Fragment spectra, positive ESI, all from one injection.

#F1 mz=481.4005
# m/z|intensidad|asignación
93.0700|52|C7H9+
123.0805|88|
125.0598|108|
137.0962|99|
154.1228|103|C9H16NO+
165.0911|435|
183.1017|999|C10H15O3+
Which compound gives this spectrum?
Tentative composition C28H53N2O4+. This ion alone may not settle the call. It comes off at 11.6 min.

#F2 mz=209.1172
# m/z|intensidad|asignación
107.0856|390|C8H11+
109.0649|999|C7H9O+
111.0805|366|C7H11O+ loss of C5H6O2
131.0856|364|
145.1012|542|
149.0962|917|
151.0754|626|
163.1118|543|C11H15O+ loss of CH2O2
191.1067|779|C12H15O2+ loss of H2O
209.1164|424|precursor
Which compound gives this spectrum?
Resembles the [M+H-H2O]+ spectrum of 5-(6-Methyl-6-hydroxyheptyl)furan-2(5H)-one (CC(C)(O)CCCCCC1C=CC(=O)O1, m/z 195.1380); the precursor differs by +O -H2. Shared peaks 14, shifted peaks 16. Ion formula C12H17O3+. The formula is firmer than the structure. It comes off at 3.8 min.

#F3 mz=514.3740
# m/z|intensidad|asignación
85.0649|941|C5H9O+
93.0699|587|C7H9+
95.0856|691|C7H11+
107.0856|639|C8H11+
125.0962|632|
133.1013|611|
149.1326|657|C11H17+
151.1119|568|
167.1068|621|
251.1642|999|C15H23O3+
Identity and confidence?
Likely formula C28H48O7 ([M+NH4]+, ion C28H52NO7+). It comes off at 10.8 min.

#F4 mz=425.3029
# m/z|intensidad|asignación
103.0754|999|C5H11O2+
201.0523|710|C10H10NaO3+
What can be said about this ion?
Composition C26H42NaO3+; not identified further. This ion alone may not settle the call. It comes off at 11.2 min.

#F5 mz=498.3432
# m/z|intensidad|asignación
85.0649|473|C5H9O+
93.0699|473|C7H9+
95.0492|579|C6H7O+
99.0441|620|C5H7O2+
107.0855|489|C8H11+
109.0648|508|C7H9O+
167.1067|745|
183.1018|650|C10H15O3+
209.1171|482|C12H17O3+
267.1591|999|C15H23O4+
What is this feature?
Likely formula C27H44O7 ([M+NH4]+, ion C27H48NO7+). It comes off at 9.8 min.

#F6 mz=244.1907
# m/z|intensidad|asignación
99.0441|135|
107.0855|100|C8H11+
109.1012|187|C8H13+
135.1168|191|C10H15+
153.1274|94|
163.1482|130|C12H19+ loss of CH7NO3
173.1326|136|C13H17+ loss of H9NO3
191.1430|464|C13H19O+ loss of 2 H2O + NH3
209.1536|999|C13H21O2+ loss of H2O + NH3
227.1642|291|C13H23O3+ loss of NH3
What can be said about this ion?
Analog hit: 3-(5,6-dihydroxyheptyl)-4-methyl-2H-furan-5-one | CC1=C(CCCCC(O)C(C)O)COC1=O | [M+NH4]+ | delta -1.9793 | +CH2 -O. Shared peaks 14, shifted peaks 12. That gives C13H22O3 ([M+NH4]+). The formula is firmer than the structure. It comes off at 7.9 min.

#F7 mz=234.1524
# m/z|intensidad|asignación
100.0758|121|C5H10NO+
156.1385|999|C9H18NO+ loss of C2H6OS
What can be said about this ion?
Tentative composition C11H24NO2S+. It comes off at 9.5 min.

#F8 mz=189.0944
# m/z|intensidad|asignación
81.0700|128|C6H9+
93.0699|250|C7H9+ loss of C2H8O2S
95.0855|191|C7H11+ loss of C2H6O2S
109.1012|173|C8H13+ loss of CH4O2S
111.0804|142|C7H11O+ loss of C2H6OS
113.0419|135|C6H9S+ loss of C3H8O2
121.1012|999|
139.0754|134|C8H11O2+ loss of CH6S
139.1117|233|C9H15O+ loss of H2OS
189.0941|517|precursor
Which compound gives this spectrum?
Composition C9H17O2S+; not identified further. It comes off at 3.3 min.

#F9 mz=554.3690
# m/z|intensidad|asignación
85.0649|667|C5H9O+
93.0700|616|C7H9+
95.0856|603|C7H11+
99.0441|997|C5H7O2+
107.0856|674|C8H11+
109.0649|882|C7H9O+
123.0805|631|
149.0963|642|
167.1068|861|
183.1019|999|C10H15O3+
Identity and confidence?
Likely formula C30H48O8 ([M+NH4]+, ion C30H52NO8+). It comes off at 9.8 min.

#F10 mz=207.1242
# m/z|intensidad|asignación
83.0606|182|C4H7N2+
124.0871|234|C6H10N3+ loss of C4H5NO
137.0822|142|C6H9N4+ loss of C4H6O
148.0869|153|C8H10N3+ loss of C2H5NO
161.0823|51|C8H9N4+ loss of C2H6O
165.1137|999|C8H13N4+ loss of C2H2O
166.0973|95|C8H12N3O+ loss of C2H3N
179.0932|60|C8H11N4O+ loss of C2H4
207.1240|161|precursor
What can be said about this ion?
Likely formula C10H14N4O ([M+H]+, ion C10H15N4O+). It comes off at 12.3 min.

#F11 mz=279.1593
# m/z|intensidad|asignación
93.0699|276|C7H9+
109.0649|255|C7H9O+
119.0856|335|C9H11+
123.0804|385|
133.1012|434|
145.1012|260|
165.0911|763|
183.1018|679|C10H15O3+ loss of C6H8O
243.1387|484|C16H19O2+ loss of 2 H2O
261.1494|999|C16H21O3+ loss of H2O
What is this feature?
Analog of Rupestonic acid (C=C(C(=O)O)C1CCC(C)C2CC(=O)C(C)=C2C1); mass difference +30.0106, +CH2O. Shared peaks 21, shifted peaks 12. Formula C16H22O4, [M+H]+. The formula is firmer than the structure. It comes off at 7.4 min.

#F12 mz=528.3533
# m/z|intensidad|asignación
85.0649|999|C5H9O+
93.0700|808|C7H9+
99.0442|970|C5H7O2+
107.0856|676|C8H11+
109.0649|767|C7H9O+
133.1013|698|
149.0962|619|
151.1119|683|
167.1068|888|
183.1019|819|C10H15O3+
Best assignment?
Likely formula C28H46O8 ([M+NH4]+, ion C28H50NO8+). It comes off at 9.9 min.

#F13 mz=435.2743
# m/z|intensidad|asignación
85.0649|723|C5H9O+
93.0700|682|C7H9+
95.0855|656|C7H11+
99.0441|999|C5H7O2+
107.0856|773|C8H11+
109.0649|892|C7H9O+
123.0804|688|
149.0963|662|
165.0910|681|
417.2670|635|
Which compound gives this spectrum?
Composition C25H39O6+; not identified further. It comes off at 9.1 min.

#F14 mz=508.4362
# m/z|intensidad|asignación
85.0649|253|C5H9O+
107.0856|279|C8H11+
123.0805|525|
125.0963|295|
135.1170|346|C10H15+
163.1481|330|C12H19+
173.1328|326|C13H17+
191.1432|927|C13H19O+
209.1537|999|C13H21O2+
227.1642|505|C13H23O3+
Annotation?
Composition C31H58NO4+; not identified further. It comes off at 12.2 min.

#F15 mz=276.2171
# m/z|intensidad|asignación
85.0649|163|C5H9O+
95.0856|117|C7H11+
107.0855|125|C8H11+
123.0804|339|
135.1168|216|C10H15+
163.1482|182|C12H19+
173.1326|211|C13H17+
191.1430|730|C13H19O+ loss of CH11NO3
209.1537|999|C13H21O2+ loss of CH9NO2
227.1643|575|C13H23O3+ loss of CH7NO
Best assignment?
Likely formula C14H26O4 ([M+NH4]+, ion C14H30NO4+). It comes off at 7.4 min.

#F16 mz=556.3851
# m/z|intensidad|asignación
85.0649|594|C5H9O+
95.0855|508|C7H11+
99.0440|734|C5H7O2+
109.0648|606|C7H9O+
127.0753|527|
133.1012|551|
167.1067|600|
183.1017|799|C10H15O3+
317.2110|607|
335.2217|999|C20H31O4+
What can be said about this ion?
Likely formula C30H50O8 ([M+NH4]+, ion C30H54NO8+). It comes off at 10.2 min.

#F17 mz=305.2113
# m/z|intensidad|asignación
85.0649|174|
93.0700|139|C7H9+
95.0492|136|C6H7O+
95.0856|999|C7H11+
107.0856|146|C8H11+
133.1012|119|
135.0804|133|
159.1169|130|C12H15+
287.2004|243|C19H27O2+ loss of H2O
305.2109|393|precursor
What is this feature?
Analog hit: Trestolone | CC1C=C2CC(=O)CCC2C2CCC3(C)C(O)CCC3C12 | [M+H]+ | delta +15.9949 | +O. 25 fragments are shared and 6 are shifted. So [M+H]+ of C19H28O3. Treat the relationship as a lead only. It comes off at 9.5 min.

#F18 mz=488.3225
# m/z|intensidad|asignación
99.0441|225|C5H7O2+
121.1012|169|
123.0804|198|
167.1068|217|
189.1274|201|C13H17O+
207.1381|218|C13H19O2+
209.1172|384|C12H17O3+
231.1380|230|C15H19O2+
249.1486|736|C15H21O3+
267.1592|999|C15H23O4+
Which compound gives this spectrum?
Likely formula C25H42O8 ([M+NH4]+, ion C25H46NO8+). It comes off at 9.6 min.

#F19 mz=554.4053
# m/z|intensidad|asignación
85.0649|865|C5H9O+
99.0441|752|C5H7O2+
107.0855|749|C8H11+
133.1012|668|
167.1067|732|
169.1223|951|C10H17O2+
173.1325|977|C13H17+
293.2109|757|C18H29O3+
301.2162|713|C20H29O2+
319.2267|999|C20H31O3+
What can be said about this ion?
Tentative composition C31H56NO7+. It comes off at 10.8 min.

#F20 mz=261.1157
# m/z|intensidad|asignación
99.0264|372|C5H7S+
107.0855|92|C8H11+
109.0649|159|C7H9O+
125.0420|243|C7H9S+
143.0526|108|C7H11OS+
149.0962|153|
165.0734|124|C10H13S+ loss of C2H8O4
167.0526|999|C9H11OS+ loss of C3H10O3
183.0838|83|C10H15OS+ loss of C2H6O3
243.1050|409|C12H19O3S+ loss of H2O
Annotation?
Tentative composition C12H21O4S+. It comes off at 2.4 min.

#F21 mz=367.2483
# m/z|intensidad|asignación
85.0649|210|C5H9O+
93.0700|152|C7H9+
95.0856|143|C7H11+
99.0441|152|C5H7O2+
107.0856|164|C8H11+
109.0649|168|C7H9O+
123.0805|159|
125.0962|999|
151.1119|188|
335.2216|144|C20H31O4+ loss of CH4O
What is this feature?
Likely formula C21H34O5 ([M+H]+, ion C21H35O5+). It comes off at 9.0 min.

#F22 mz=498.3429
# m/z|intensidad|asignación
85.0649|999|C5H9O+
93.0699|655|C7H9+
95.0855|623|C7H11+
99.0441|768|C5H7O2+
107.0855|803|C8H11+
109.0649|647|C7H9O+
111.0804|659|C7H11O+
167.1067|935|
183.1019|677|C10H15O3+
267.1591|946|C15H23O4+
What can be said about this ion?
Likely formula C27H44O7 ([M+NH4]+, ion C27H48NO7+). It comes off at 10.2 min.

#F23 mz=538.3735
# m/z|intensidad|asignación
85.0649|578|C5H9O+
99.0441|749|C5H7O2+
107.0856|610|C8H11+
109.0649|554|C7H9O+
119.0856|464|C9H11+
133.1013|501|
167.1068|815|
183.1019|988|C10H15O3+
317.2114|645|C20H29O3+
335.2219|999|C20H31O4+
Identity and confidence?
Likely formula C30H48O7 ([M+NH4]+, ion C30H52NO7+). It comes off at 10.2 min.

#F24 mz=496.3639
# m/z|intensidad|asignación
85.0649|533|C5H9O+
95.0856|631|C7H11+
107.0856|662|C8H11+
111.0805|542|C7H11O+
133.1012|504|
167.1068|589|
183.1019|859|C10H15O3+
275.2007|860|C18H27O2+
293.2112|999|C18H29O3+
311.2221|676|C18H31O4+
Which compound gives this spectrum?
Likely formula C28H46O6 ([M+NH4]+, ion C28H50NO6+). It comes off at 10.7 min.

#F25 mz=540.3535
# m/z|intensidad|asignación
85.0649|570|C5H9O+
95.0856|526|C7H11+
99.0442|864|C5H7O2+
107.0856|583|C8H11+
109.0649|999|C7H9O+
111.0805|539|C7H11O+
153.0912|560|
165.0912|497|
167.1069|632|
183.1018|923|C10H15O3+
What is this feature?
Likely formula C29H46O8 ([M+NH4]+, ion C29H50NO8+). It comes off at 9.9 min.

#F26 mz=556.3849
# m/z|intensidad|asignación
99.0441|359|C5H7O2+
111.0805|384|C7H11O+
133.1012|380|
167.1069|385|
173.1326|363|C13H17+
183.1018|786|C10H15O3+
299.2008|360|C20H27O2+
317.2112|710|
335.2219|999|C20H31O4+
353.2324|349|C20H33O5+
Identity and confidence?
Likely formula C30H50O8 ([M+NH4]+, ion C30H54NO8+). It comes off at 10.6 min.

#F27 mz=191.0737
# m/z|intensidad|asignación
95.0855|53|C7H11+ loss of CH4O3S
123.0804|81|
145.0682|159|C7H13OS+ loss of CH2O2
155.0526|65|C8H11OS+ loss of 2 H2O
173.0632|999|C8H13O2S+ loss of H2O
191.0733|151|precursor
Annotation?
Composition C8H15O3S+; not identified further. It comes off at 2.6 min.

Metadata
Source given for the study: environmental samples
Instrument: Q Exactive
Study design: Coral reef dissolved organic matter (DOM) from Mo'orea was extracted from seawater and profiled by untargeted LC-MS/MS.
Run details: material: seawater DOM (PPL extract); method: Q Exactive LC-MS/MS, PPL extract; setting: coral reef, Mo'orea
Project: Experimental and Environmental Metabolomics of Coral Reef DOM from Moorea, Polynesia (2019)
